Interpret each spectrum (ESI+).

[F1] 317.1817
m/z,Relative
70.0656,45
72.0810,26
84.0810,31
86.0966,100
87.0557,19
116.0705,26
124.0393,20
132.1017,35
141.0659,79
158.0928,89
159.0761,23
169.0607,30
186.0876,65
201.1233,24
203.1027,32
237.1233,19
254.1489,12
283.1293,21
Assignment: Ion C13H25N4O5+, likely [M+H]+ of C13H24N4O5; structure open. Class: Polypeptides. RT 0.9 min.
Possible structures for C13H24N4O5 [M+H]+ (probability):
  Asn-Ala-Ile, CCC(C)C(NC(=O)C(C)NC(=O)C(N)CC(N)=O)C(=O)O: 0.11
  Asn-Ala-Leu, CC(C)CC(NC(=O)C(C)NC(=O)C(N)CC(N)=O)C(=O)O: 0.11
  other: 0.78
Fragment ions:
  254.1489 C12H20N3O3+ (loss of CH5NO2)
  237.1233 C12H17N2O3+ (loss of CH8N2O2)
  203.1027 C8H15N2O4+
  201.1233 C9H17N2O3+
  186.0876 C7H12N3O3+
  169.0607 C7H9N2O3+
  159.0761 C6H11N2O3+
  158.0928 C6H12N3O2+
  141.0659 C6H9N2O2+
  132.1017 C6H14NO2+
  124.0393 C6H6NO2+
  116.0705 C5H10NO2+
  87.0557 C3H7N2O+
  86.0966 C5H12N+
  84.0810 C5H10N+
  72.0810 C4H10N+
  70.0656 C4H8N+

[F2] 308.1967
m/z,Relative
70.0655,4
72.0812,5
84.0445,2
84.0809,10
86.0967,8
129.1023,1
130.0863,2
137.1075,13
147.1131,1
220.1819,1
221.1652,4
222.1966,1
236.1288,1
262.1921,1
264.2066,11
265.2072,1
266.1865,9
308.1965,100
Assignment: The ion is C16H26N3O3+. RT 1.1 min.
Fragment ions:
  308.1965 C16H26N3O3+ (precursor)
  266.1865 C14H24N3O2+ (loss of C2H2O)
  264.2066 C15H26N3O+ (loss of CO2)
  262.1921 C15H24N3O+ (loss of CH2O2)
  236.1288 C13H18NO3+ (loss of C3H8N2)
  222.1966 C13H24N3+ (loss of C3H2O3)
  221.1652 C13H21N2O+ (loss of C3H5NO2)
  220.1819 C13H22N3+ (loss of C3H4O3)
  147.1131 C6H15N2O2+
  137.1075 C8H13N2+
  130.0863 C6H12NO2+
  129.1023 C6H13N2O+
  86.0967 C5H12N+
  84.0809 C5H10N+
  84.0445 C4H6NO+
  72.0812 C4H10N+
  70.0655 C4H8N+

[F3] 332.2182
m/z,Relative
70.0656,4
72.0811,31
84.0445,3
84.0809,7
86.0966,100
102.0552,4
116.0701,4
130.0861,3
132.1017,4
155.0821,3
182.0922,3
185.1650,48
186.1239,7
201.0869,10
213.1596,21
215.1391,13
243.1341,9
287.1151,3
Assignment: Ion C15H30N3O5+, likely [M+H]+ of C15H29N3O5; structure open. RT 0.8 min.
Possible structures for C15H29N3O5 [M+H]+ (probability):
  Leu-Val-Thr, CC(C)CC(N)C(=O)NC(C(=O)NC(C(=O)O)C(C)O)C(C)C: 0.09
  Ile-Val-Thr, CCC(C)C(N)C(=O)NC(C(=O)NC(C(=O)O)C(C)O)C(C)C: 0.03
  other: 0.88
Fragment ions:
  243.1341 C11H19N2O4+ (loss of C4H11NO)
  215.1391 C10H19N2O3+
  213.1596 C11H21N2O2+
  201.0869 C8H13N2O4+
  186.1239 C8H16N3O2+
  185.1650 C10H21N2O+
  132.1017 C6H14NO2+
  86.0966 C5H12N+
  84.0809 C5H10N+
  72.0811 C4H10N+
  70.0656 C4H8N+

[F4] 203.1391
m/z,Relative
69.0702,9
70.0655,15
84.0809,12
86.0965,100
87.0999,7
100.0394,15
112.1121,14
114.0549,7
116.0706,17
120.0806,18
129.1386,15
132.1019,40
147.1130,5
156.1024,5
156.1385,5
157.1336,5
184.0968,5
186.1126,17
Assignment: Ion C9H19N2O3+, likely [M+H]+ of C9H18N2O3; structure open. Class: Carboxylic acids and derivatives. RT 0.8 min.
Possible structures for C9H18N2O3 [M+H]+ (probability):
  2-(3-aminopropanoylamino)-3-methylpentanoic acid, CCC(C)C(NC(=O)CCN)C(=O)O: 0.10
  other: 0.90
Fragment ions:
  186.1126 C9H16NO3+ (loss of NH3)
  157.1336 C8H17N2O+ (loss of CH2O2)
  156.1024 C8H14NO2+ (loss of CH5NO)
  147.1130 C6H15N2O2+ (loss of C3H4O)
  132.1019 C6H14NO2+ (loss of C3H5NO)
  129.1386 C7H17N2+ (loss of C2H2O3)
  120.0806 C8H10N+ (loss of CH9NO3)
  116.0706 C5H10NO2+ (loss of C4H9NO)
  114.0549 C5H8NO2+ (loss of C4H11NO)
  112.1121 C7H14N+ (loss of C2H5NO3)
  100.0394 C4H6NO2+
  86.0965 C5H12N+
  84.0809 C5H10N+
  70.0655 C4H8N+
  69.0702 C5H9+

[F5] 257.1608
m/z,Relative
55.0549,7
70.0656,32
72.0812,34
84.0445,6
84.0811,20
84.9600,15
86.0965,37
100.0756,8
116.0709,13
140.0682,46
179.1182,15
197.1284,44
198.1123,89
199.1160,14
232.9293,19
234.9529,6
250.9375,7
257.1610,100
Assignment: Ion C11H21N4O3+, likely [M+H]+ of C11H20N4O3; structure open. Class: Carboxylic acids and derivatives. RT 0.9 min.
Possible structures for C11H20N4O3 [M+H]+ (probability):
  N=C(N)NCCCCC(=O)N1CCCC1C(=O)O (in silico): 0.12
  other: 0.88
Fragment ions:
  257.1610 C11H21N4O3+ (precursor)
  198.1123 C10H16NO3+ (loss of CH5N3)
  197.1284 C10H17N2O2+ (loss of CH4N2O)
  179.1182 C10H15N2O+ (loss of CH6N2O2)
  116.0709 C5H10NO2+
  100.0756 C5H10NO+
  86.0965 C5H12N+
  84.0811 C5H10N+
  84.0445 C4H6NO+
  72.0812 C4H10N+
  70.0656 C4H8N+
  55.0549 C4H7+

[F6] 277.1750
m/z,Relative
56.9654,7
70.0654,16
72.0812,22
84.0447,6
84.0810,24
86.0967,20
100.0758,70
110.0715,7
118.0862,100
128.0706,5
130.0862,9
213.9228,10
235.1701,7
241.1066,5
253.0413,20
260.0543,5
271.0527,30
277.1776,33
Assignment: Ion C12H25N2O5+, likely [M+H]+ of C12H24N2O5; structure open. Class: Carboxylic acids and derivatives. RT 1.0 min.
Fragment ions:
  277.1776 C12H25N2O5+ (precursor)
  130.0862 C6H12NO2+
  128.0706 C6H10NO2+
  118.0862 C5H12NO2+
  100.0758 C5H10NO+
  86.0967 C5H12N+
  84.0810 C5H10N+
  84.0447 C4H6NO+
  72.0812 C4H10N+
  70.0654 C4H8N+

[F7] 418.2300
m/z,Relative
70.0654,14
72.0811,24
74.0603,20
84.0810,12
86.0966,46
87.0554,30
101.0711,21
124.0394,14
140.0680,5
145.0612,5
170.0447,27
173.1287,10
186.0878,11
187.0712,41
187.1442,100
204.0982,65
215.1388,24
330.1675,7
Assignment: Ion C17H32N5O7+, likely [M+H]+ of C17H31N5O7; structure open. Class: Polypeptides. RT 0.7 min.
Possible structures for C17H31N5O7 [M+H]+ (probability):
  CC(C)CC(NC(=O)C(N)C(C)O)C(=O)NC(CC(N)=O)C(=O)NC(C)C(=O)O (in silico): 0.10
  CCC(C)C(NC(=O)C(N)C(C)O)C(=O)NC(CC(N)=O)C(=O)NC(C)C(=O)O (in silico): 0.04
  other: 0.86
Fragment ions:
  330.1675 C14H24N3O6+ (loss of C3H8N2O)
  215.1388 C10H19N2O3+
  204.0982 C7H14N3O4+
  187.1442 C9H19N2O2+
  187.0712 C7H11N2O4+
  186.0878 C7H12N3O3+
  173.1287 C8H17N2O2+
  170.0447 C7H8NO4+
  145.0612 C5H9N2O3+
  124.0394 C6H6NO2+
  101.0711 C4H9N2O+
  87.0554 C3H7N2O+
  86.0966 C5H12N+
  84.0810 C5H10N+
  74.0603 C3H8NO+
  72.0811 C4H10N+
  70.0654 C4H8N+

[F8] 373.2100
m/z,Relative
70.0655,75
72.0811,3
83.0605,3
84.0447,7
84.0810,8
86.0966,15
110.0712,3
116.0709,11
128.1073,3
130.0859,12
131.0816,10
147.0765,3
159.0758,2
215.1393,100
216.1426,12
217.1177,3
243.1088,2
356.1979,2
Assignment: Ion C16H29N4O6+, likely [M+H]+ of C16H28N4O6; structure open. Class: Polypeptides. RT 0.8 min.
Possible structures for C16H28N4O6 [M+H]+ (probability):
  CC(NC(=O)C(N)CO)C(=O)N1CCCC1C(=O)NC(C(=O)O)C(C)C (in silico): 0.06
  CC(N)C(=O)NC(CO)C(=O)N1CCCC1C(=O)NC(C(=O)O)C(C)C (in silico): 0.06
  other: 0.88
Fragment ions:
  215.1393 C10H19N2O3+
  131.0816 C5H11N2O2+
  130.0859 C6H12NO2+
  116.0709 C5H10NO2+
  86.0966 C5H12N+
  84.0810 C5H10N+
  84.0447 C4H6NO+
  70.0655 C4H8N+

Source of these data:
Organism or sample type: Mus musculus
Mass spectrometer: Q Exactive
Preparation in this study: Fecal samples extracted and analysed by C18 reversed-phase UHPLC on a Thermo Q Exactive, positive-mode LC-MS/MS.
Treatment: control (no sleep disruption)
Time: day 4 of sleep disruption
Latitude and longitude as deposited: 42.06 N, 87.67 W
Method: C18 RP UHPLC, Q Exactive, positive mode
Material: feces
Medium: regular chow diet
Strain: C57BL/6N
Dataset: ONR MouseStudy
Tags: Sleep Disruption
MassIVE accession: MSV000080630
